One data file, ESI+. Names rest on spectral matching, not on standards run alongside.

{"spectrum": 1, "charge_state": "1+", "precursor_mz": 399.1440, "msms": {"267.1016": [228, "C17H15O3+ (C5H8O4 lost)"], "295.0966": [266, "C18H15O4+ (C4H8O3 lost)"], "297.0757": [138, "C17H13O5+ (C5H10O2 lost)"], "297.1120": [189, "C18H17O4+ (C4H6O3 lost)"], "299.0914": [220, "C17H15O5+ (C5H8O2 lost)"], "325.1068": [546, "C19H17O5+ (C3H6O2 lost)"], "326.0786": [381, "C18H14O6+•"], "327.0860": 261, "342.0737": [136, "C18H14O7+•"], "351.1230": [148, "C21H19O5+ (CH4O2 lost)"], "355.1177": [999, "C20H19O6+ (C2H4O lost)"], "357.0968": [486, "C19H17O7+ (C3H6 lost)"], "369.1333": [213, "C21H21O6+ (CH2O lost)"], "399.1440": [673, "C22H23O7+ precursor"]}}
The ion is C22H23O7+. Class: Tannins. CE 27.5.

{"spectrum": 2, "charge_state": "1+", "precursor_mz": 399.2379, "msms": {"67.0551": [247, "C5H7+"], "69.0344": [334, "C4H5O+"], "79.0549": [287, "C6H7+"], "81.0706": [999, "C6H9+"], "85.0291": [367, "C4H5O2+"], "93.0704": [292, "C7H9+"], "95.0861": [276, "C7H11+"], "99.0811": [262, "C6H11O+"], "105.0703": [483, "C8H9+"], "107.0860": [268, "C8H11+"], "109.1016": [536, "C8H13+"], "127.0755": [304, "C7H11O2+"], "133.1013": [642, "C10H13+"], "145.1012": [252, "C11H13+"]}}
The ion is C21H35O7+. CE 27.5.

{"spectrum": 3, "charge_state": "1+", "precursor_mz": 399.3258, "msms": {"81.0706": [198, "C6H9+"], "93.0705": [148, "C7H9+"], "95.0861": [247, "C7H11+"], "105.0703": [148, "C8H9+"], "107.0860": [234, "C8H11+"], "109.1015": [159, "C8H13+"], "119.0859": [175, "C9H11+"], "121.1014": [174, "C9H13+"], "133.1014": [147, "C10H13+"], "135.1171": [185, "C10H15+"], "169.1227": [166, "C10H17O2+"], "191.1797": [138, "C14H23+"], "381.3166": [186, "C27H41O+ (H2O lost)"], "399.3270": [999, "C27H43O2+ precursor"]}}
The ion is best explained as C27H43O2+. CE 27.5.

{"spectrum": 4, "charge_state": "1+", "precursor_mz": 399.3259, "msms": {"69.0707": [547, "C5H9+"], "81.0706": [590, "C6H9+"], "93.0705": [351, "C7H9+"], "95.0861": [999, "C7H11+"], "105.0704": [385, "C8H9+"], "107.0860": [630, "C8H11+"], "109.1016": [514, "C8H13+"], "119.0859": [460, "C9H11+"], "121.1015": [534, "C9H13+"], "133.1015": [387, "C10H13+"], "135.1171": [412, "C10H15+"], "147.1169": [354, "C11H15+"], "191.1796": [443, "C14H23+"], "399.3264": [941, "C27H43O2+ precursor"]}}
The ion is C27H43O2+. CE 27.5.

{"spectrum": 5, "charge_state": "1+", "precursor_mz": 400.2178, "msms": {"55.0187": [94, "C3H3O+"], "57.0344": [155, "C3H5O+"], "61.0293": [140, "C2H5O2+"], "69.0343": [320, "C4H5O+"], "73.0292": [717, "C3H5O2+"], "85.0291": [999, "C4H5O2+"], "97.0290": [493, "C5H5O2+"], "115.0393": [218, "C5H7O3+"], "127.0392": [294, "C6H7O3+"], "133.0497": [322, "C5H9O4+"], "145.0288": [202, "C9H5O2+"], "145.0496": [493, "C6H9O4+"], "163.0603": [237, "C6H11O5+"], "177.0549": [335, "C10H9O3+"]}}
Likely formula C16H30O10 ([M+NH4]+, ion C16H34NO10+). Class: Fatty Acyls. CE 27.5.
Candidates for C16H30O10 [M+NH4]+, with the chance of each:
- 0.10 CC(C)CCOC1OC(COC2OCC(O)C(O)C2O)C(O)C(O)C1O
- 0.08 CCCCCOC1OC(COC2OCC(O)C(O)C2O)C(O)C(O)C1O (in silico)
- 0.82 other

{"spectrum": 6, "charge_state": "1+", "precursor_mz": 400.2179, "msms": {"57.0344": [154, "C3H5O+"], "61.0294": [165, "C2H5O2+"], "69.0344": [243, "C4H5O+"], "73.0293": [757, "C3H5O2+"], "81.0342": [77, "C5H5O+"], "85.0291": [999, "C4H5O2+"], "97.0290": [524, "C5H5O2+"], "109.0286": [95, "C6H5O2+"], "115.0394": [247, "C5H7O3+"], "127.0394": [285, "C6H7O3+"], "133.0497": [371, "C5H9O4+"], "145.0497": [501, "C6H9O4+"], "163.0604": [255, "C6H11O5+"], "259.0820": 73}}
Likely formula C16H30O10 ([M+NH4]+, ion C16H34NO10+). Class: Fatty Acyls. CE 27.5.
Candidates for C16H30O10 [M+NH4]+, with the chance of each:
- 0.10 CC(C)CCOC1OC(COC2OCC(O)C(O)C2O)C(O)C(O)C1O
- 0.08 CCCCCOC1OC(COC2OCC(O)C(O)C2O)C(O)C(O)C1O (in silico)
- 0.82 other

{"spectrum": 7, "charge_state": "1+", "precursor_mz": 401.1079, "msms": {"55.0187": [43, "C3H3O+"], "65.0394": [52, "C5H5+"], "70.0659": 60, "85.0290": [55, "C4H5O2+"], "86.0971": 56, "95.0133": [75, "C5H3O2+"], "123.0079": 276, "141.0184": [189, "C6H5O4+"], "167.0701": [46, "C9H11O3+"], "177.0546": [53, "C10H9O3+"], "181.0496": [999, "C9H9O4+"], "209.0807": [47, "C11H13O4+ (C6H8O7 lost)"], "277.0706": [70, "C14H13O6+ (C3H8O5 lost)"], "305.0654": [209, "C15H13O7+ (C2H8O4 lost)"]}}
Likely formula C17H20O11 ([M+H]+, ion C17H21O11+). CE 27.5.

{"spectrum": 8, "charge_state": "1+", "precursor_mz": 402.1761, "msms": {"57.0344": [81, "C3H5O+"], "69.0343": [127, "C4H5O+"], "81.0342": [120, "C5H5O+"], "85.0291": [170, "C4H5O2+"], "97.0289": [171, "C5H5O2+"], "99.0446": [59, "C5H7O2+"], "101.0238": [530, "C4H5O3+"], "105.0704": [53, "C8H9+"], "109.0289": [149, "C6H5O2+"], "119.0342": [999, "C4H7O4+"], "127.0392": [245, "C6H7O3+"], "145.0495": [89, "C6H9O4+"], "173.0446": [69, "C7H9O5+"], "245.0657": [87, "C10H13O7+ (C8H15NO2 lost)"]}}
Likely formula C18H24O9 ([M+NH4]+, ion C18H28NO9+). CE 27.5.
Candidates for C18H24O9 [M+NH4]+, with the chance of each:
- 0.19 COC(=O)CC(=O)OCC1OC(OCCc2ccccc2)C(O)C(O)C1O (in silico)
- 0.81 other

{"spectrum": 9, "charge_state": "1+", "precursor_mz": 403.1726, "msms": {"63.0304": 6, "120.1179": 5, "149.0243": [10, "C8H5O3+"], "150.0273": 6, "201.0368": [50, "C6H10NaO6+"], "203.0542": 7, "225.1250": [9, "C14H18NaO+ (C6H10O6 lost)"], "403.1729": [999, "C20H28NaO7+ precursor"]}}
The ion is C20H28NaO7+. CE 27.5.

{"spectrum": 10, "charge_state": "1+", "precursor_mz": 403.1728, "msms": {"69.0344": [6, "C4H5O+"], "104.0071": 6, "105.0708": [6, "C8H9+"], "149.0595": [6, "C9H9O2+"], "153.0547": [7, "C8H9O3+"], "167.0705": [9, "C9H11O3+"], "177.0556": [6, "C10H9O3+"], "181.0504": [7, "C9H9O4+"], "182.1539": 6, "201.0370": [27, "C6H10NaO6+"], "203.0528": [15, "C6H12NaO6+"], "225.1252": [9, "C14H18NaO+ (C6H10O6 lost)"], "375.0507": 7, "403.1731": [999, "C20H28NaO7+ precursor"]}}
The ion is C20H28NaO7+. CE 27.5.

{"spectrum": 11, "charge_state": "1+", "precursor_mz": 403.2114, "msms": {"227.0701": [451, "C14H11O3+ (C9H20O3 lost)"], "241.0854": 184, "242.0932": 161, "271.0962": [273, "C16H15O4+ (C7H16O2 lost)"], "286.0834": [217, "C16H14O5+•"], "287.0912": [455, "C16H15O5+ (C7H16O lost)"], "301.1068": [457, "C17H17O5+ (C6H14O lost)"], "302.1147": [702, "C17H18O5+•"], "325.1432": [372, "C20H21O4+ (C3H10O2 lost)"], "333.1336": [274, "C18H21O6+ (C5H10 lost)"], "340.1669": [868, "C21H24O4+•"], "371.1850": [538, "C22H27O5+ (CH4O lost)"], "388.1892": [210, "C22H28O6+•"], "403.2114": [999, "C23H31O6+ precursor"]}}
Formula C23H30O6, ion [M+H]+. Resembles Schisanhenol (COc1cc2c(c(O)c1OC)-c1c(cc(OC)c(OC)c1OC)CC(C)C(C)C2) but not peak for peak; possibly an isomer. Compound class: Phenylpropanoids and polyketides > Tannins. CE 27.5.

{"spectrum": 12, "charge_state": "1+", "precursor_mz": 403.2633, "msms": {"95.0861": [85, "C7H11+"], "155.0856": [139, "C12H11+"], "179.0857": [105, "C14H11+"], "193.1015": [83, "C15H13+"], "194.1091": [55, "C15H14+•"], "195.1167": [53, "C15H15+"], "197.1324": [89, "C15H17+"], "207.1170": [87, "C16H15+ (C12H20O2 lost)"], "209.1326": [178, "C16H17+ (C12H18O2 lost)"], "221.1324": [73, "C17H17+ (C11H18O2 lost)"], "235.1481": [49, "C18H19+ (C10H16O2 lost)"], "249.1640": [85, "C19H21+ (C9H14O2 lost)"], "263.1795": [128, "C20H23+ (C8H12O2 lost)"], "403.2629": [999, "C28H35O2+ precursor"]}}
Level 4: C28H35O2+. CE 27.5.

{"spectrum": 13, "charge_state": "1+", "precursor_mz": 404.1550, "msms": {"85.0291": [74, "C4H5O2+"], "91.0548": [159, "C7H7+"], "119.0495": [218, "C8H7O+"], "147.0441": [208, "C9H7O2+"], "175.0390": [382, "C10H7O3+"], "192.0416": 96, "207.0652": [999, "C11H11O4+ (C6H15NO6 lost)"], "208.0681": 41, "225.0757": [327, "C11H13O5+ (C6H13NO5 lost)"]}}
Likely formula C17H22O10 ([M+NH4]+, ion C17H26NO10+). Class: Organooxygen compounds. CE 27.5.
Candidates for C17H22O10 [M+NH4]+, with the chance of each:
- 0.44 Sinapic acid O-glucoside, COc1cc(C=CC(=O)O)cc(OC)c1OC1OC(CO)C(O)C(O)C1O
- 0.40 Sinapoylhexoside, COc1cc(C=CC(=O)OC2OC(CO)C(O)C(O)C2O)cc(OC)c1O
- 0.16 other

{"spectrum": 14, "charge_state": "1+", "precursor_mz": 404.1552, "msms": {"69.9608": 125, "72.0816": 62, "85.0291": [145, "C4H5O2+"], "86.0971": 62, "91.0548": [157, "C7H7+"], "97.0291": [61, "C5H5O2+"], "119.0496": [262, "C8H7O+"], "147.0440": [189, "C9H7O2+"], "157.0510": 44, "175.0392": [366, "C10H7O3+"], "192.0420": [118, "C10H8O4+•"], "207.0653": [999, "C11H11O4+ (C6H15NO6 lost)"], "208.0697": 54, "225.0761": [405, "C11H13O5+ (C6H13NO5 lost)"]}}
The ion is C17H26NO10+. Class: Organooxygen compounds. CE 27.5.

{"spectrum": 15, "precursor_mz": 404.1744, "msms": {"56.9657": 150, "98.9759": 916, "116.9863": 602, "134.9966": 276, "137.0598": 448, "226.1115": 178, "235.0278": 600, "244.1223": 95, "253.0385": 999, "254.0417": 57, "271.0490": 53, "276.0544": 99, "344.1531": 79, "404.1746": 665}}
No annotation. CE 27.5.

{"spectrum": 16, "charge_state": "1+", "precursor_mz": 404.2278, "msms": {"85.0291": [308, "C4H5O2+"], "91.0548": [671, "C7H7+"], "119.0497": [248, "C8H7O+"], "123.1166": [314, "C9H15+"], "147.0442": [221, "C9H7O2+"], "156.1022": [147, "C8H14NO2+"], "175.0392": [394, "C10H7O3+"], "180.0667": [66, "C9H10NO3+"], "189.1285": [79, "C13H17O+"], "192.0423": 75, "193.0856": [172, "C11H13O3+"], "207.0653": [999, "C11H11O4+ (C8H23NO4 lost)"], "207.1380": [162, "C13H19O2+ (C6H15NO6 lost)"], "225.0763": 232}}
Likely formula C19H30O8 ([M+NH4]+, ion C19H34NO8+). CE 27.5.
Candidates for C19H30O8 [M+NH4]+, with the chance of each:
- 0.19 CC(=O)C=C(O)C1=C(C)CC(OC2OC(CO)C(O)C(O)C2O)CC1(C)C
- 0.81 other

{"spectrum": 17, "charge_state": "1+", "precursor_mz": 404.2280, "msms": {"85.0291": [433, "C4H5O2+"], "97.0290": [169, "C5H5O2+"], "105.0703": [162, "C8H9+"], "107.0860": [195, "C8H11+"], "119.0860": [210, "C9H11+"], "121.1016": [142, "C9H13+"], "127.0391": [179, "C6H7O3+"], "135.0805": [230, "C9H11O+"], "147.0807": [181, "C10H11O+"], "147.1169": [180, "C11H15+"], "156.1046": 156, "171.1169": [339, "C13H15+"], "189.1273": [276, "C13H17O+"], "207.1382": [999, "C13H19O2+ (C6H15NO6 lost)"]}}
The ion is C19H34NO8+. Class: Prenol lipids. CE 27.5.

{"spectrum": 18, "charge_state": "1+", "precursor_mz": 405.1756, "msms": {"69.0707": [372, "C5H9+"], "81.0706": [360, "C6H9+"], "93.0706": [599, "C7H9+"], "95.0497": [999, "C6H7O+"], "105.0704": [548, "C8H9+"], "109.0651": [296, "C7H9O+"], "121.1015": [420, "C9H13+"], "145.1013": [720, "C11H13+"], "151.0756": [384, "C9H11O2+"], "161.0444": [312, "C6H9O5+"], "163.1119": [394, "C11H15O+"], "187.1121": [392, "C13H15O+"], "191.1068": [545, "C12H15O2+"], "209.1173": [374, "C12H17O3+ (C6H12O7 lost)"]}}
Ion formula probably C18H29O10+. CE 27.5.

{"spectrum": 19, "charge_state": "1+", "precursor_mz": 405.1907, "msms": {"79.0550": [183, "C6H7+"], "105.0703": [490, "C8H9+"], "107.0495": [300, "C7H7O+"], "115.0545": [247, "C9H7+"], "133.0649": [479, "C9H9O+"], "137.0597": [271, "C8H9O2+"], "161.0597": [907, "C10H9O2+"], "167.0703": [999, "C9H11O3+"], "175.0755": [378, "C11H11O2+"], "181.0496": [250, "C9H9O4+"], "191.1067": [259, "C12H15O2+"], "193.0860": [464, "C11H13O3+"], "233.1171": [233, "C14H17O3+ (C8H12O4 lost)"], "251.1276": [227, "C14H19O4+ (C8H10O3 lost)"]}}
Likely formula C22H28O7 ([M+H]+, ion C22H29O7+). CE 27.5.
Candidates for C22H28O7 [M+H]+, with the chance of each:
- 0.15 Fragransin B2, COc1cc(C2OC(c3cc(OC)c(O)c(OC)c3)C(C)C2C)cc(OC)c1O
- 0.85 other

{"spectrum": 20, "charge_state": "1+", "precursor_mz": 405.1908, "msms": {"78.0471": 42, "79.0549": [51, "C6H7+"], "103.0547": [64, "C8H7+"], "105.0703": [68, "C8H9+"], "107.0496": [88, "C7H7O+"], "123.0443": [87, "C7H7O2+"], "131.0493": [80, "C9H7O+"], "133.0650": [64, "C9H9O+"], "161.0598": [81, "C10H9O2+"], "163.0754": [148, "C10H11O2+"], "167.0704": [999, "C9H11O3+"], "181.0859": [51, "C10H13O3+"], "193.0860": [190, "C11H13O3+"]}}
The ion is C22H29O7+. CE 27.5.

{"spectrum": 21, "charge_state": "1+", "precursor_mz": 405.1908, "msms": {"95.0498": [68, "C6H7O+"], "107.0496": [259, "C7H7O+"], "123.0444": [112, "C7H7O2+"], "135.0809": [66, "C9H11O+"], "163.0755": [94, "C10H11O2+"], "167.0705": [999, "C9H11O3+"], "173.0966": [75, "C12H13O+"], "181.0498": [233, "C9H9O4+"], "181.0859": [124, "C10H13O3+"], "195.1012": [157, "C11H15O3+"], "201.0912": [154, "C13H13O2+"], "219.1018": [264, "C13H15O3+ (C9H14O4 lost)"], "233.1166": 78, "251.1281": [364, "C14H19O4+ (*C1OC(c2cc(OC)c(O)c(OC)c2)C(C)C1C)"]}}
[M+H]+ of Fragransin B2 (C22H28O7); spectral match. O(C)c1cc(C2OC(c3cc(OC)c(O)c(OC)c3)C(C)C2C)cc(OC)c1O. (Lignans, neolignans and related compounds > Furanoid lignans). CE 27.5.

{"spectrum": 22, "charge_state": "1+", "precursor_mz": 405.3152, "msms": {"119.0858": [428, "C9H11+"], "131.0857": [349, "C10H11+"], "145.1013": [619, "C11H13+"], "157.1013": [440, "C12H13+"], "159.1171": [416, "C12H15+"], "171.1169": [357, "C13H15+"], "183.1171": [488, "C14H15+"], "185.1327": [843, "C14H17+"], "187.1482": [654, "C14H19+"], "190.1353": [341, "C13H18O+•"], "199.1482": [666, "C15H19+"], "201.1639": [591, "C15H21+"], "205.1589": [384, "C14H21O+"], "405.3152": [999, "C29H41O+ precursor"]}}
Ion formula probably C29H41O+. CE 27.5.

{"spectrum": 23, "charge_state": "1+", "precursor_mz": 406.1346, "msms": {"55.0187": [135, "C3H3O+"], "69.0343": [341, "C4H5O+"], "81.0342": [362, "C5H5O+"], "85.0291": [999, "C4H5O2+"], "87.0083": [423, "C3H3O3+"], "97.0290": [372, "C5H5O2+"], "99.0446": [171, "C5H7O2+"], "105.0188": [302, "C3H5O4+"], "109.0289": [469, "C6H5O2+"], "127.0393": [778, "C6H7O3+"], "145.0497": [449, "C6H9O4+"], "159.0291": [284, "C6H7O5+"], "165.0545": [157, "C9H9O3+"], "207.0654": [130, "C11H11O4+ (C5H13NO7 lost)"]}}
The ion is C16H24NO11+. Class: Organooxygen compounds. CE 27.5.

{"spectrum": 24, "charge_state": "1+", "precursor_mz": 406.1640, "msms": {"58.9959": [135, "C2H3S+"], "76.0223": [213, "C2H6NS+"], "81.0706": [179, "C6H9+"], "84.0451": [275, "C4H6NO+"], "98.0969": [113, "C6H12N+"], "116.0167": [227, "C4H6NOS+"], "144.0114": [105, "C5H6NO2S+"], "156.0842": [215, "C8H14NS+"], "156.1019": [104, "C8H14NO2+"], "157.0683": [84, "C8H13OS+"], "162.0220": [224, "C5H8NO3S+"], "174.0948": [143, "C8H16NOS+"], "179.0483": 85, "259.1112": [999, "C11H19N2O3S+ (C5H9NO4 lost)"]}}
Likely formula C16H27N3O7S ([M+H]+, ion C16H28N3O7S+). Class: Carboxylic acids and derivatives. CE 27.5.
Candidates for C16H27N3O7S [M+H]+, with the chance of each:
- 0.30 CCCC(CC=O)SCC(NC(=O)CCC(N)C(=O)O)C(=O)NCC(=O)O
- 0.70 other

{"spectrum": 25, "charge_state": "1+", "precursor_mz": 406.2073, "msms": {"84.0814": 424, "85.0290": [512, "C4H5O2+"], "85.0654": [709, "C5H9O+"], "93.0704": [445, "C7H9+"], "107.0859": [366, "C8H11+"], "121.1014": [820, "C9H13+"], "123.1172": [750, "C9H15+"], "131.0856": [643, "C10H11+"], "149.0964": [709, "C10H13O+"], "167.1066": [933, "C10H15O2+"], "191.1071": [560, "C12H15O2+"], "209.1174": [694, "C12H17O3+ (C6H15NO6 lost)"], "227.1281": [999, "C12H19O4+ (C6H13NO5 lost)"], "227.1641": [928, "C13H23O3+ (C5H9NO6 lost)"]}}
The ion is C18H32NO9+. CE 27.5.

{"spectrum": 26, "charge_state": "1+", "precursor_mz": 406.2076, "msms": {"55.0188": [77, "C3H3O+"], "69.0343": [304, "C4H5O+"], "81.0342": [249, "C5H5O+"], "81.0707": [93, "C6H9+"], "85.0291": [999, "C4H5O2+"], "87.0083": [360, "C3H3O3+"], "97.0290": [285, "C5H5O2+"], "99.0446": [130, "C5H7O2+"], "105.0187": [493, "C3H5O4+"], "109.0288": [299, "C6H5O2+"], "127.0393": [645, "C6H7O3+"], "145.0497": [276, "C6H9O4+"], "159.0289": [165, "C6H7O5+"], "231.0503": [149, "C9H11O7+ (C9H21NO2 lost)"]}}
Likely formula C18H28O9 ([M+NH4]+, ion C18H32NO9+). CE 27.5.

{"spectrum": 27, "charge_state": "1+", "precursor_mz": 406.2434, "msms": {"55.0551": [320, "C4H7+"], "69.0275": 987, "81.0705": [390, "C6H9+"], "85.0291": [592, "C4H5O2+"], "105.0705": [319, "C8H9+"], "109.0654": [344, "C7H9O+"], "109.1012": [317, "C8H13+"], "121.1015": [465, "C9H13+"], "131.0858": [319, "C10H11+"], "133.1014": [548, "C10H13+"], "173.1322": [440, "C13H17+"], "175.1481": [519, "C13H19+"], "191.1433": [362, "C13H19O+"], "209.1537": [999, "C13H21O2+ (C6H15NO6 lost)"]}}
The ion is C19H36NO8+. CE 27.5.

{"spectrum": 28, "charge_state": "1+", "precursor_mz": 406.2437, "msms": {"60.0453": 999, "69.0308": 345, "85.0291": [280, "C4H5O2+"], "90.0557": 174, "95.0495": [181, "C6H7O+"], "105.0707": [180, "C8H9+"], "107.0862": [173, "C8H11+"], "109.0653": [199, "C7H9O+"], "121.1017": [266, "C9H13+"], "133.1013": [470, "C10H13+"], "173.1328": [216, "C13H17+"], "191.1434": [425, "C13H19O+"], "209.1538": [394, "C13H21O2+ (C6H15NO6 lost)"], "227.1641": [313, "C13H23O3+ (C6H13NO5 lost)"]}}
The ion is C19H36NO8+. CE 27.5.

{"spectrum": 29, "charge_state": "1+", "precursor_mz": 407.1701, "msms": {"55.0188": [207, "C3H3O+"], "103.0547": [101, "C8H7+"], "129.0700": [96, "C10H9+"], "131.0492": [127, "C9H7O+"], "137.0598": [359, "C8H9O2+"], "157.0650": [92, "C11H9O+"], "167.0706": [237, "C9H11O3+"], "175.0756": [146, "C11H11O2+"], "177.0548": [224, "C10H9O3+"], "181.0496": [999, "C9H9O4+"], "189.0910": [126, "C12H13O2+"], "209.0809": [311, "C11H13O4+ (C10H14O4 lost)"], "235.0963": [161, "C13H15O4+ (C8H12O4 lost)"], "389.1595": [320, "C21H25O7+ (H2O lost)"]}}
Likely formula C21H26O8 ([M+H]+, ion C21H27O8+). Class: Dibenzylbutane lignans. CE 27.5.
Candidates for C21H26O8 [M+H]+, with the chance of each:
- 0.18 COc1cc(CC(CO)C(CO)C(=O)c2cc(OC)c(O)c(OC)c2)ccc1O (in silico)
- 0.82 other

{"spectrum": 30, "charge_state": "1+", "precursor_mz": 407.1912, "msms": {"81.0706": [745, "C6H9+"], "93.0704": [873, "C7H9+"], "95.0861": [624, "C7H11+"], "105.0702": [641, "C8H9+"], "121.0650": [793, "C8H9O+"], "147.1169": [747, "C11H15+"], "161.0445": [772, "C6H9O5+"], "169.1225": [634, "C10H17O2+"], "175.1119": [584, "C12H15O+"], "193.1223": [715, "C12H17O2+"], "211.1328": [999, "C12H19O3+ (C6H12O7 lost)"], "217.1225": [820, "C14H17O2+ (C4H14O8 lost)"], "235.1328": 882, "253.1435": [625, "C14H21O4+ (C4H10O6 lost)"]}}
Ion formula probably C18H31O10+. CE 27.5.

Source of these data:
Organism listed for the study: Platycodon grandiflorus
Instrument: Q Exactive
Study: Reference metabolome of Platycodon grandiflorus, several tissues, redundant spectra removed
